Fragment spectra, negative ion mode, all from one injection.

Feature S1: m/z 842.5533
99.0131/16
124.9197/15
267.2333/86 C17H31O2-
293.2118/100 C18H29O3-
373.7492/16
427.9005/14
578.1003/14
691.2395/16
768.5146/18
Result: The ion is C45H81NO11P-. Likely class: Glycerophospholipids. Estimated probability 0.91. Retention time: 5.8 min. Collision energy 30.

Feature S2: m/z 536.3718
61.9884/13
75.8892/6
145.0523/5
196.0396/9
304.1612/6
339.3270/100 C22H43O2-
340.3319/7
467.1547/5
536.3693/21 precursor
Result: The ion is C27H55NO7P-. Likely class: Glycerophospholipids. Estimated probability 1.00. Retention time: 6.5 min. Collision energy 30.

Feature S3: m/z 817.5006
152.9961/11 C3H6O5P-
257.2287/9
301.2162/51
303.2332/45 C20H31O2-
305.2483/100 C20H33O2-
306.2504/9
686.0229/7
700.2634/7
817.5067/35 precursor
Result: phosphatidylglycerol (or its isomer BMP); PG 40:8; C46H75O10P; [M-H]-. Only the total of carbons and double bonds is known. Retention time: 7.0 min. Collision energy 30.

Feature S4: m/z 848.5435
168.0436/5 C4H11NO4P-
224.0685/9 C7H15NO5P-
257.2270/21 C19H29-
265.2172/73 C17H29O2-
266.2200/6
279.2333/10 C18H31O2-
287.2036/9
301.2173/100 C20H29O2-
302.2224/5
490.2950/8 C24H45NO7P-
774.5025/25
Result: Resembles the [M+CH3COO]- spectrum of PC 38:7 (m/z 862.5604); the precursor differs by -CH2. (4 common, 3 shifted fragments) That gives C45H76NO8P ([M+CH3COO]-). Probably one CH2 fewer (demethylated form or lower homolog); the site is not known. The link is tentative. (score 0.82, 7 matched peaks). Retention time: 7.2 min. Collision energy 30.

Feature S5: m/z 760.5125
239.2017/100 C15H27O2-
240.2032/8
252.2223/5
266.2062/5
311.2246/9
464.2827/5
686.4758/17 C37H69NO8P-
Result: Level 3: PC 15:1_15:1 | C38H72NO8P | [M+CH3COO]-. Retention time: 7.5 min. Collision energy 30.

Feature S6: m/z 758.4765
100.9335/9
140.0127/13 C2H7NO4P-
155.1080/14 C9H15O2-
168.8953/8
171.1033/11 C9H15O3-
182.8923/10
193.1244/12
244.9778/7
257.2286/36
277.2177/86 C18H29O2-
291.1968/26 C18H27O3-
301.2171/100 C20H29O2-
302.2180/11
309.2062/43 C18H29O4-
466.3281/20
474.2625/9 C23H41NO7P-
502.3388/9
587.9355/8
630.0338/9
Result: C43H69NO8P-; most likely C43H70NO8P as [M-H]-. No structure assigned. Estimated probability 0.95. Retention time: 7.5 min. Collision energy 30.

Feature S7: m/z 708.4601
148.8448/14
164.9960/13 C4H6O5P-
195.0589/12
227.2012/65 C14H27O2-
257.2272/27 C19H29-
301.2173/100 C20H29O2-
343.7086/14
383.3868/14
Result: C39H67NO8P-; most likely C39H68NO8P as [M-H]-. No structure assigned. Likely class: Glycerophospholipids. Estimated probability 0.96. Retention time: 8.0 min. Collision energy 30.

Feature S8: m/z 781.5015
146.0404/13
152.9960/12 C3H6O5P-
243.7672/11
248.9992/13
267.2329/42 C17H31O2-
303.2335/100 C20H31O2-
502.2430/12
610.0162/11
781.5001/42 precursor
Result: [M-H]- of PG 17:1_20:4, C43H75O10P (rule-based lipid annotation). Retention time: 8.0 min. Collision energy 30.

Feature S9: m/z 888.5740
303.2330/100 C20H31O2-
304.2368/6
814.5321/11
Result: The ion is C50H83NO10P-. Likely class: Glycerophospholipids. Estimated probability 1.00. Retention time: 8.0 min. Collision energy 30.

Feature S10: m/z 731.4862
152.9968/14 C3H6O5P-
158.9744/6
239.2024/12 C15H27O2-
253.2172/100 C16H29O2-
254.2222/8
267.2325/63 C17H31O2-
281.2486/37 C18H33O2-
289.0963/5
513.5025/6
731.4858/51 precursor
Result: [M-H]- of PG 16:1_17:1, C39H73O10P (rule-based lipid annotation). Retention time: 8.3 min. Collision energy 30.

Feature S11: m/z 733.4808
83.0422/8
110.9851/12 CH4O4P-
116.1169/9
257.2305/14
281.2486/85 C18H33O2-
301.2173/100 C20H29O2-
302.2208/12
381.9796/9
449.2662/15 C22H42O7P-
637.5777/8
733.4774/13 precursor
Result: C42H70O8P-; most likely C42H71O8P as [M-H]-. No structure assigned. Likely class: Glycerophospholipids. Estimated probability 0.98. Retention time: 8.5 min. Collision energy 30.
Structure candidates for C42H71O8P [M-H]-, most likely first: CCC=CCC=CCC=CCC=CCC=CCCCC(=O)OC(COC(=O)CCCCCCCC=CCCCCCCCC)COP(=O)(O)OC, p=0.47; CCC=CCC=CCC=CCC=CCC=CCCCC(=O)OCC(COP(=O)(O)OC)OC(=O)CCCCCCCC=CCCCCCCCC (in silico), p=0.04; other, p=0.49

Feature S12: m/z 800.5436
168.0432/6 C4H11NO4P-
224.0691/6 C7H15NO5P-
239.2011/33 C15H27O2-
241.2170/37 C15H29O2-
251.2014/66 C16H27O2-
253.2176/6 C16H29O2-
265.2173/8 C17H29O2-
267.2331/29 C17H31O2-
268.2362/4
277.2170/58 C18H29O2-
278.2200/5
279.2329/100 C18H31O2-
280.2399/7
464.2853/4
492.3112/4
726.5083/41 C40H73NO8P-
727.5153/7
Result: PC 33:3, C41H76NO8P, [M+CH3COO]-; phosphatidylcholine by its class-specific fragments. Only the total of carbons and double bonds is known. Retention time: 8.6 min. Collision energy 30.

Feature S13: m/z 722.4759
241.2166/78 C15H29O2-
257.2276/21 C19H29-
301.2178/100 C20H29O2-
670.4968/12
Result: C40H69NO8P-; most likely C40H70NO8P as [M-H]-. No structure assigned. Likely class: Glycerophospholipids. Estimated probability 0.98. Retention time: 8.6 min. Collision energy 30.

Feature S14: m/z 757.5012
152.9963/10 C3H6O5P-
171.0063/6 C3H8O6P-
267.2334/36 C17H31O2-
279.2329/100 C18H31O2-
280.2382/6
757.5005/41 precursor
Result: phosphatidylglycerol (or its isomer BMP); PG 17:1_18:2; C41H75O10P; [M-H]-. Retention time: 8.7 min. Collision energy 30.

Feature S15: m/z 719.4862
241.2182/72 C15H29O2-
267.2323/100 C17H31O2-
281.2488/30 C18H33O2-
719.4899/45 precursor
Result: C38H72O10P-; most likely C38H73O10P as [M-H]-. No structure assigned. Likely class: Glycerophospholipids. Estimated probability 0.98. Retention time: 8.7 min. Collision energy 30.

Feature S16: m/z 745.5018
96.0265/10
102.0701/8
152.9961/10 C3H6O5P-
193.8703/10
253.2174/100 C16H29O2-
267.2343/14
281.2488/76 C18H33O2-
297.2444/11 C18H33O3-
303.7723/9
745.5068/43 precursor
Result: Level 3: PG 16:1_18:1 | C40H75O10P | [M-H]-. Retention time: 8.9 min. Collision energy 30.

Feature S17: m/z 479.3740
61.9884/23
97.0663/20 C6H9O-
108.0216/22 C6H4O2-•
141.8921/19
165.0916/100 C10H13O2-
320.0894/20
435.3813/25
Result: The ion is C29H51O5-. Estimated probability 0.99. Retention time: 8.9 min. Collision energy 30.

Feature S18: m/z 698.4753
116.0215/16
239.2012/29 C15H27O2-
251.2018/33 C16H27O2-
267.2339/31
277.2191/45
279.2332/100 C18H31O2-
Result: C38H69NO8P-; most likely C38H70NO8P as [M-H]-. No structure assigned. Estimated probability 0.97. Retention time: 9.1 min. Collision energy 30.

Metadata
Source: Caenorhabditis elegans
MS platform: Thermo Orbitrap ID-X Tribrid
Sample: medium: NGM plates with OP50, 51 mM NaCl; method: negative mode lipidomics, C18; time: day 1 adult; material: whole worms (day 1 adults); genotype: osm-8(dr170) mutant; chromatography: Reversed phase; Thermo Accucore Vanquish C18+ UHPLC (100 x 2.1mm, 1.5um)
Data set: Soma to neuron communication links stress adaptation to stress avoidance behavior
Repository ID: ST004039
